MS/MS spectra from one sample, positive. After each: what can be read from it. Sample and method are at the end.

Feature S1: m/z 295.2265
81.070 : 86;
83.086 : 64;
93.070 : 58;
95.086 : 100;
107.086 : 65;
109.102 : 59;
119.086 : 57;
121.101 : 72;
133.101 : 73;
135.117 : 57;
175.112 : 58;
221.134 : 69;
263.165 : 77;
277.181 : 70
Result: Composition C18H31O3+; not identified further. Estimated probability 0.99. It comes off at 9.6 min.
Peak formulas, by exact mass: 81.070 C6H9+; 83.086 C6H11+; 93.070 C7H9+; 95.086 C7H11+; 107.086 C8H11+; 109.102 C8H13+; 119.086 C9H11+; 121.101 C9H13+; 135.117 C10H15+

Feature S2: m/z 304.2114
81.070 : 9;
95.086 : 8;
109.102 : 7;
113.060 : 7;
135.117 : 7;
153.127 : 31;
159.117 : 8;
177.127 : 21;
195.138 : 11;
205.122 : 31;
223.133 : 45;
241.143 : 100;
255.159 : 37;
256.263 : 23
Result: C15H30NO5+; most likely C15H26O5 as [M+NH4]+. No structure assigned. Estimated probability 0.97. It comes off at 9.5 min.
Peak formulas, by exact mass: 81.070 C6H9+; 95.086 C7H11+; 109.102 C8H13+; 113.060 C6H9O2+; 135.117 C10H15+; 153.127 C10H17O+; 159.117 C12H15+; 177.127 C12H17O+; 195.138 C12H19O2+; 205.122 C13H17O2+ (loss of C2H13NO3); 223.133 C13H19O3+ (loss of C2H11NO2); 241.143 C13H21O4+ (loss of C2H9NO); 255.159 C14H23O4+ (loss of CH7NO)

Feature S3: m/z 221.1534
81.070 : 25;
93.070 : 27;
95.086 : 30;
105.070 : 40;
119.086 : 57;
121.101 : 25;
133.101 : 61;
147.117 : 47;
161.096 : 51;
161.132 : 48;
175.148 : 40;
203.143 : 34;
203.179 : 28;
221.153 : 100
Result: Composition C14H21O2+; not identified further. Estimated probability 1.00. It comes off at 9.4 min.
Peak formulas, by exact mass: 81.070 C6H9+; 93.070 C7H9+; 95.086 C7H11+; 105.070 C8H9+; 119.086 C9H11+; 121.101 C9H13+; 147.117 C11H15+ (loss of C3H6O2); 161.096 C11H13O+ (loss of C3H8O); 161.132 C12H17+ (loss of C2H4O2); 175.148 C13H19+ (loss of CH2O2); 203.143 C14H19O+ (loss of H2O); 221.153 C14H21O2+ (precursor)

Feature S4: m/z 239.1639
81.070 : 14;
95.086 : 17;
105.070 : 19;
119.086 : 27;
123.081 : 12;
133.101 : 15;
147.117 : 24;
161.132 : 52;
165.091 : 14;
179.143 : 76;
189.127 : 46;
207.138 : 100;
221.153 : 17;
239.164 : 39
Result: Composition C14H23O3+; not identified further. Estimated probability 1.00. It comes off at 9.4 min.
Peak formulas, by exact mass: 81.070 C6H9+; 95.086 C7H11+; 105.070 C8H9+; 119.086 C9H11+; 123.081 C8H11O+; 147.117 C11H15+ (loss of C3H8O3); 161.132 C12H17+ (loss of C2H6O3); 165.091 C10H13O2+ (loss of C4H10O); 179.143 C12H19O+ (loss of C2H4O2); 189.127 C13H17O+ (loss of CH6O2); 207.138 C13H19O2+ (loss of CH4O); 221.153 C14H21O2+ (loss of H2O); 239.164 C14H23O3+ (precursor)

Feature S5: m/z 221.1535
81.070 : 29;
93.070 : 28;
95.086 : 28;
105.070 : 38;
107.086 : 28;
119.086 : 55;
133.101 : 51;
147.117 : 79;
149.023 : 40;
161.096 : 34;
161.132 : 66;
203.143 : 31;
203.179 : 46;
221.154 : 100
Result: Composition C14H21O2+; not identified further. Estimated probability 1.00. It comes off at 9.5 min.
Peak formulas, by exact mass: 81.070 C6H9+; 93.070 C7H9+; 95.086 C7H11+; 105.070 C8H9+; 107.086 C8H11+; 119.086 C9H11+; 147.117 C11H15+ (loss of C3H6O2); 161.096 C11H13O+ (loss of C3H8O); 161.132 C12H17+ (loss of C2H4O2); 203.143 C14H19O+ (loss of H2O); 221.154 C14H21O2+ (precursor)

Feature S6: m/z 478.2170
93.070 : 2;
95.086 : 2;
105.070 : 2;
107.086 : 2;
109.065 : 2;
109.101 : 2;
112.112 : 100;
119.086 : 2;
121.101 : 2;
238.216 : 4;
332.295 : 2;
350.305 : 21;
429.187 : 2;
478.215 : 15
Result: Unknown. It comes off at 9.4 min.

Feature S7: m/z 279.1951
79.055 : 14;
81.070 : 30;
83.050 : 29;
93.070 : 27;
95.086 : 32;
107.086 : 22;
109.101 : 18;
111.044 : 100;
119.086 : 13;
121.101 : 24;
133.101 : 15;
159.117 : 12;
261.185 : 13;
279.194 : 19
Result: Composition C17H27O3+; not identified further. Estimated probability 0.99. It comes off at 9.4 min.
Peak formulas, by exact mass: 79.055 C6H7+; 81.070 C6H9+; 83.050 C5H7O+; 93.070 C7H9+; 95.086 C7H11+; 107.086 C8H11+; 109.101 C8H13+; 111.044 C6H7O2+; 119.086 C9H11+; 121.101 C9H13+; 159.117 C12H15+; 261.185 C17H25O2+ (loss of H2O); 279.194 C17H27O3+ (precursor)

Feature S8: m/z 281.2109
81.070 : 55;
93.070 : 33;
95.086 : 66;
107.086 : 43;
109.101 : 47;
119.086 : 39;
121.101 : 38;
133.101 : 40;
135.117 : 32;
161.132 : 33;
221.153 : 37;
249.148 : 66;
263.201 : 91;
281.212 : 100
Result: Composition C17H29O3+; not identified further. Estimated probability 1.00. It comes off at 9.6 min.
Peak formulas, by exact mass: 81.070 C6H9+; 93.070 C7H9+; 95.086 C7H11+; 107.086 C8H11+; 109.101 C8H13+; 119.086 C9H11+; 121.101 C9H13+; 135.117 C10H15+; 161.132 C12H17+; 263.201 C17H27O2+ (loss of H2O); 281.212 C17H29O3+ (precursor)

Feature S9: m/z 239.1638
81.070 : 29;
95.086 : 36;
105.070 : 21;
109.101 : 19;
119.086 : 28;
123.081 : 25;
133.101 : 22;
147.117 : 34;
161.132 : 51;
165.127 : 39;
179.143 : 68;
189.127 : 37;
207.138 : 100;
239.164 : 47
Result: Composition C14H23O3+; not identified further. Estimated probability 1.00. It comes off at 9.6 min.
Peak formulas, by exact mass: 81.070 C6H9+; 95.086 C7H11+; 105.070 C8H9+; 109.101 C8H13+; 119.086 C9H11+; 123.081 C8H11O+; 147.117 C11H15+ (loss of C3H8O3); 161.132 C12H17+ (loss of C2H6O3); 165.127 C11H17O+ (loss of C3H6O2); 179.143 C12H19O+ (loss of C2H4O2); 189.127 C13H17O+ (loss of CH6O2); 207.138 C13H19O2+ (loss of CH4O); 239.164 C14H23O3+ (precursor)

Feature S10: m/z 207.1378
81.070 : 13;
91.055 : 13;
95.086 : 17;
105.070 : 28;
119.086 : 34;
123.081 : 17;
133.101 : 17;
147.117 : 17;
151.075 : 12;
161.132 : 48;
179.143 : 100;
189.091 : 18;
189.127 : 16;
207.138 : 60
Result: Composition C13H19O2+; not identified further. Estimated probability 1.00. It comes off at 9.4 min.
Peak formulas, by exact mass: 81.070 C6H9+; 91.055 C7H7+; 95.086 C7H11+; 105.070 C8H9+; 119.086 C9H11+ (loss of C4H8O2); 123.081 C8H11O+ (loss of C5H8O); 147.117 C11H15+ (loss of C2H4O2); 151.075 C9H11O2+ (loss of C4H8); 161.132 C12H17+ (loss of CH2O2); 179.143 C12H19O+ (loss of CO); 189.127 C13H17O+ (loss of H2O); 207.138 C13H19O2+ (precursor)

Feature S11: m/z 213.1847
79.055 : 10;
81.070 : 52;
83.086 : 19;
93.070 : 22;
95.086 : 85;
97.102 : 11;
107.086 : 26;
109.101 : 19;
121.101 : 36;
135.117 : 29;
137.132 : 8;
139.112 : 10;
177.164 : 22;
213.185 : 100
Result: C13H25O2+; most likely C13H24O2 as [M+H]+. No structure assigned. Estimated probability 0.91. It comes off at 9.5 min.
Peak formulas, by exact mass: 79.055 C6H7+; 81.070 C6H9+; 83.086 C6H11+; 93.070 C7H9+; 95.086 C7H11+; 97.102 C7H13+; 107.086 C8H11+; 109.101 C8H13+; 135.117 C10H15+ (loss of C3H10O2); 137.132 C10H17+ (loss of C3H8O2); 139.112 C9H15O+ (loss of C4H10O); 177.164 C13H21+ (loss of 2 H2O); 213.185 C13H25O2+ (precursor)

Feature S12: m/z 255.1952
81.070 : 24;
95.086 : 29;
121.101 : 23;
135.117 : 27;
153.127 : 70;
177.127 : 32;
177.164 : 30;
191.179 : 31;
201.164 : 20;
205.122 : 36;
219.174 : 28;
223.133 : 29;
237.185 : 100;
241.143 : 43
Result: Composition C15H27O3+; not identified further. Estimated probability 0.98. It comes off at 9.5 min.
Peak formulas, by exact mass: 81.070 C6H9+; 95.086 C7H11+; 121.101 C9H13+; 135.117 C10H15+; 153.127 C10H17O+; 177.127 C12H17O+ (loss of C3H10O2); 177.164 C13H21+ (loss of C2H6O3); 191.179 C14H23+ (loss of CH2O2 + H2O); 201.164 C15H21+ (loss of 3 H2O); 219.174 C15H23O+ (loss of 2 H2O); 237.185 C15H25O2+ (loss of H2O)

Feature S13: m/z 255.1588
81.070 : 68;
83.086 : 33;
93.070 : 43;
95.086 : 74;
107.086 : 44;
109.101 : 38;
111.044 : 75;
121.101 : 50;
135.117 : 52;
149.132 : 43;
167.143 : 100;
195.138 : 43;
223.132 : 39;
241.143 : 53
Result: Composition C14H23O4+; not identified further. Estimated probability 0.97. It comes off at 9.7 min.
Peak formulas, by exact mass: 81.070 C6H9+; 83.086 C6H11+; 93.070 C7H9+; 95.086 C7H11+; 107.086 C8H11+; 109.101 C8H13+; 111.044 C6H7O2+; 121.101 C9H13+; 135.117 C10H15+; 149.132 C11H17+; 167.143 C11H19O+ (loss of C3H4O3); 195.138 C12H19O2+ (loss of C2H4O2); 223.132 C13H19O3+ (loss of CH4O)

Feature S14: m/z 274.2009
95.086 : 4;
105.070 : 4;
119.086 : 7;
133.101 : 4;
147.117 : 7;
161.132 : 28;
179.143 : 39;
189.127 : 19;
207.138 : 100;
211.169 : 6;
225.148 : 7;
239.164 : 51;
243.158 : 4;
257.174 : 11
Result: C14H28NO4+; most likely C14H24O4 as [M+NH4]+. No structure assigned. Estimated probability 0.98. It comes off at 9.4 min.
Peak formulas, by exact mass: 95.086 C7H11+; 105.070 C8H9+; 119.086 C9H11+; 147.117 C11H15+; 161.132 C12H17+; 179.143 C12H19O+ (loss of C2H9NO3); 189.127 C13H17O+ (loss of CH11NO3); 207.138 C13H19O2+ (loss of CH9NO2)

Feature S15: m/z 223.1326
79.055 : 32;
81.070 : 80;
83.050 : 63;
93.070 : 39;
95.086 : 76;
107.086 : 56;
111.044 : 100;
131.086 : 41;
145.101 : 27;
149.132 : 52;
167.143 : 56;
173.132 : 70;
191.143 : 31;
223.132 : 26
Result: Composition C13H19O3+; not identified further. Estimated probability 1.00. It comes off at 9.7 min.
Peak formulas, by exact mass: 79.055 C6H7+; 81.070 C6H9+; 83.050 C5H7O+; 93.070 C7H9+; 95.086 C7H11+; 107.086 C8H11+; 111.044 C6H7O2+; 131.086 C10H11+ (loss of C3H8O3); 145.101 C11H13+ (loss of C2H6O3); 149.132 C11H17+ (loss of C2H2O3); 167.143 C11H19O+ (loss of C2O2); 223.132 C13H19O3+ (precursor)

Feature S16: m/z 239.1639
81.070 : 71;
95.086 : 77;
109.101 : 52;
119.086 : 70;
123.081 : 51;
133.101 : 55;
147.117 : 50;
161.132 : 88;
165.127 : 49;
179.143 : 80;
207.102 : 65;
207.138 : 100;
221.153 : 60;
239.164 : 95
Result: Composition C14H23O3+; not identified further. Estimated probability 1.00. It comes off at 9.5 min.
Peak formulas, by exact mass: 81.070 C6H9+; 95.086 C7H11+; 109.101 C8H13+; 119.086 C9H11+; 123.081 C8H11O+; 147.117 C11H15+ (loss of C3H8O3); 161.132 C12H17+ (loss of C2H6O3); 165.127 C11H17O+ (loss of C3H6O2); 179.143 C12H19O+ (loss of C2H4O2); 207.138 C13H19O2+ (loss of CH4O); 221.153 C14H21O2+ (loss of H2O); 239.164 C14H23O3+ (precursor)

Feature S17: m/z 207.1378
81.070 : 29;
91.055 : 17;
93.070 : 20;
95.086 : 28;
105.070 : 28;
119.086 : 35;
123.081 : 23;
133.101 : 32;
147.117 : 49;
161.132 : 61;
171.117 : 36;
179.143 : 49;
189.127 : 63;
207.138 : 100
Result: Composition C13H19O2+; not identified further. Estimated probability 1.00. It comes off at 9.6 min.
Peak formulas, by exact mass: 81.070 C6H9+; 91.055 C7H7+; 93.070 C7H9+; 95.086 C7H11+; 105.070 C8H9+; 119.086 C9H11+ (loss of C4H8O2); 123.081 C8H11O+ (loss of C5H8O); 147.117 C11H15+ (loss of C2H4O2); 161.132 C12H17+ (loss of CH2O2); 171.117 C13H15+ (loss of 2 H2O); 179.143 C12H19O+ (loss of CO); 189.127 C13H17O+ (loss of H2O); 207.138 C13H19O2+ (precursor)

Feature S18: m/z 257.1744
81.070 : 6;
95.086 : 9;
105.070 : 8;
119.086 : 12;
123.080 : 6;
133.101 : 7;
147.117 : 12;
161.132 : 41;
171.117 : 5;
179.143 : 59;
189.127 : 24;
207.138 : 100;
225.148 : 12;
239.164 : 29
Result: C14H25O4+; most likely C14H24O4 as [M+H]+. No structure assigned. Estimated probability 0.96. It comes off at 9.4 min.
Peak formulas, by exact mass: 81.070 C6H9+; 95.086 C7H11+; 105.070 C8H9+; 119.086 C9H11+; 123.080 C8H11O+; 147.117 C11H15+; 161.132 C12H17+ (loss of C2H8O4); 171.117 C13H15+ (loss of CH10O4); 179.143 C12H19O+ (loss of C2H6O3); 189.127 C13H17O+ (loss of CH8O3); 207.138 C13H19O2+ (loss of CH6O2); 225.148 C13H21O3+ (loss of CH4O)

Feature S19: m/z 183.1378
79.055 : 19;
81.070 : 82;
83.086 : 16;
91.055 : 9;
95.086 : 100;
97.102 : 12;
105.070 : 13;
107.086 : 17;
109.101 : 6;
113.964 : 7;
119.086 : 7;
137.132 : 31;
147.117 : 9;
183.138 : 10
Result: Composition C11H19O2+; not identified further. Estimated probability 1.00. It comes off at 9.4 min.
Peak formulas, by exact mass: 79.055 C6H7+; 81.070 C6H9+; 83.086 C6H11+; 91.055 C7H7+ (loss of C4H12O2); 95.086 C7H11+ (loss of C4H8O2); 97.102 C7H13+ (loss of C4H6O2); 105.070 C8H9+ (loss of C3H10O2); 107.086 C8H11+ (loss of C3H8O2); 109.101 C8H13+ (loss of C3H6O2); 119.086 C9H11+ (loss of C2H8O2); 137.132 C10H17+ (loss of CH2O2); 147.117 C11H15+ (loss of 2 H2O); 183.138 C11H19O2+ (precursor)

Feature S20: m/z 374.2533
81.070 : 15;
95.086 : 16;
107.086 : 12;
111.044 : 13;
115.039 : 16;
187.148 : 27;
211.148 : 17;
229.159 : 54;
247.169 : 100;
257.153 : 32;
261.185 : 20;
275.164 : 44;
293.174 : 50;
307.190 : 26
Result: C19H36NO6+; most likely C19H32O6 as [M+NH4]+. No structure assigned. Estimated probability 0.99. It comes off at 9.6 min.
Peak formulas, by exact mass: 81.070 C6H9+; 95.086 C7H11+; 107.086 C8H11+; 111.044 C6H7O2+; 115.039 C5H7O3+; 187.148 C14H19+; 211.148 C16H19+; 229.159 C16H21O+; 247.169 C16H23O2+; 257.153 C17H21O2+; 261.185 C17H25O2+; 307.190 C18H27O4+ (loss of CH9NO2)

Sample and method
Source given for the study: environmental samples
Acquired on: Q Exactive
Dose: 0 ng
Material: seawater extracted on PPL resin
Setting: coastal seawater pier
Treatment: xenobiotic mix spike
Storage ph: 2
Time: 20 h
Data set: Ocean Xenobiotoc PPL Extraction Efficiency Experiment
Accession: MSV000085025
